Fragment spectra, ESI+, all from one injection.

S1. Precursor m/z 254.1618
low abundance	237.1362 [C11H17N4O2+ (loss of NH3)]
less abundant	196.1160; 194.1292 [C10H16N3O+ (loss of CH4N2O)]; 167.1181 [C9H15N2O+ (loss of C2H5N3O)]; 125.0708 [C6H9N2O+]; 120.0813 [C8H10N+]; 98.0595 [C5H8NO+]
abundant	254.1618 [precursor]; 195.1133 [C10H15N2O2+ (loss of CH5N3)]
-> The ion is C11H20N5O2+. Class: Carboxylic acids and derivatives. Confidence 1.00. It comes off at 0.6 min.

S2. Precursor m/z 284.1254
less abundant	266.1148 [C12H16N3O4+ (loss of H2O)]; 265.1320; 248.1033 [C12H14N3O3+ (loss of 2 H2O)]; 220.1087 [C11H14N3O2+ (loss of CH2O2 + H2O)]; 202.0973 [C11H12N3O+ (loss of CH6O4)]; 190.0995; 182.0795; 178.0964; 177.0892 [C9H11N3O+•]; 176.0813 [C9H10N3O+]; 151.0826; 150.0777; 136.0637 [C7H8N2O+•]; 112.0502 [C4H6N3O+]; 110.0708 [C5H8N3+]; 84.0797; 84.0453 [C4H6NO+]
abundant	284.1250 [precursor]
-> The ion is C12H18N3O5+. This ion alone may not settle the call. Confidence 0.93. It comes off at 0.7 min.

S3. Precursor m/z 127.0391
less abundant	84.9612; 81.0340 [C5H5O+ (loss of CH2O2)]
abundant	127.0397 [precursor]; 109.0282 [C6H5O2+ (loss of H2O)]
-> The ion is C6H7O3+. Confidence 1.00. It comes off at 0.7 min.

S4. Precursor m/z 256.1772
low abundance	239.1439; 223.0619; 120.0807 [C8H10N+]; 110.0711 [C5H8N3+]; 99.0910 [C5H11N2+]
less abundant	198.1332; 170.1384; 152.1064 [C9H14NO+]; 129.1022 [C6H13N2O+]; 127.0865 [C6H11N2O+]; 124.1134; 112.0863 [C5H10N3+]; 98.0591; 86.0968 [C5H12N+]; 84.0802 [C5H10N+]
abundant	256.1769 [precursor]; 197.1286 [C10H17N2O2+ (loss of CH5N3)]; 169.1334 [C9H17N2O+ (loss of C2H5N3O)]
-> Ion C11H22N5O2+, likely [M+H]+ of C11H21N5O2; structure open. Class: Carboxylic acids and derivatives. Confidence 0.91. It comes off at 0.7 min.
Chance of each structure for C11H21N5O2 [M+H]+: CC(C)C1NC(=O)C(CCCNC(=N)N)NC1=O (in silico): 11%; other: 89%

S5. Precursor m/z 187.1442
low abundance	182.9922; 181.9548; 166.0626; 157.1054; 147.0535; 141.1036; 103.0515; 101.0630; 100.1116
less abundant	147.1129 [C6H15N2O2+ (loss of C3H4)]; 143.1205; 132.1027 [C6H14NO2+ (loss of C3H5N)]; 129.1020 [C6H13N2O+ (loss of C3H6O)]; 120.0804 [C8H10N+ (loss of CH9NO2)]; 87.0967
abundant	130.0866 [C6H12NO2+ (loss of C3H7N)]; 86.0962 [C5H12N+]; 84.0813 [C5H10N+]
-> The ion is C9H19N2O2+. Confidence 0.97. It comes off at 0.7 min.

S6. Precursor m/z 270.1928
low abundance	253.1661 [C12H21N4O2+ (loss of NH3)]; 251.0399; 177.1009; 166.1210 [C8H14N4+•]; 166.0896; 138.1276 [C9H16N+]; 121.0806; 87.1011
less abundant	183.1507; 136.0633 [C7H8N2O+•]; 129.1037; 120.0801 [C8H10N+]; 110.0704; 98.0599 [C5H8NO+]; 86.0968 [C5H12N+]; 84.0808 [C5H10N+]
abundant	270.1935 [precursor]; 211.1440 [C11H19N2O2+ (loss of CH5N3)]
-> Ion C12H24N5O2+, likely [M+H]+ of C12H23N5O2; structure open. Class: Carboxylic acids and derivatives. Confidence 0.91. It comes off at 0.8 min.
Chance of each structure for C12H23N5O2 [M+H]+: cyclo(L-Leu-Arg), CC(C)CC1NC(=O)C(CCCNC(=N)N)NC1=O: 49%; CCC(C)C1NC(=O)C(CCCNC(=N)N)NC1=O (in silico): 8%; other: 43%

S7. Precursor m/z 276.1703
less abundant	254.1270; 231.1536; 186.1265; 175.0873 [C10H11N2O+]; 146.0595 [C9H8NO+]; 129.1040; 121.0889 [C8H11N+•]; 119.0490 [C8H7O+]; 112.0855; 84.0444 [C4H6NO+]
abundant	276.1703 [precursor]; 259.1425; 136.0768 [C8H10NO+]; 120.0806 [C8H10N+]; 116.0710 [C5H10NO2+]; 91.0537 [C7H7+]; 86.0967 [C5H12N+]; 84.0808 [C5H10N+]
-> The ion is C15H22N3O2+. Class: Carboxylic acids and derivatives. Confidence 1.00. It comes off at 0.9 min.
Chance of each structure for C15H21N3O2 [M+H]+: 3-(4-aminobutyl)-6-benzylpiperazine-2,5-dione, NCCCCC1NC(=O)C(Cc2ccccc2)NC1=O: 41%; other: 59%

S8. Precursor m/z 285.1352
less abundant	266.1443; 257.1416 [C14H17N4O+ (loss of CO)]; 238.1179; 196.1079 [C9H14N3O2+ (loss of C6H3N)]; 185.1670; 171.1112; 166.0614 [C7H8N3O2+]; 153.0578; 130.0514; 121.0870; 112.0889; 84.0806 [C5H10N+]; 83.0614 [C4H7N2+]
abundant	285.1359 [precursor]; 129.1016; 120.0801 [C8H10N+]; 110.0717 [C5H8N3+]; 86.0969 [C5H12N+]
-> Best ion formula, uncertain: C15H17N4O2+. Confidence 0.64. It comes off at 1.0 min.
Chance of each structure for C15H16N4O2 [M+H]+: CYCLO(-HIS-PHE), O=C1NC(Cc2cnc[nH]2)C(=O)NC1Cc1ccccc1: 29%; other: 71%

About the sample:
Mass spectrometer: maXis
This injection: method: maXis; run type: blank
Project: UCSF E lenta cultures of 30 isolates
Accession: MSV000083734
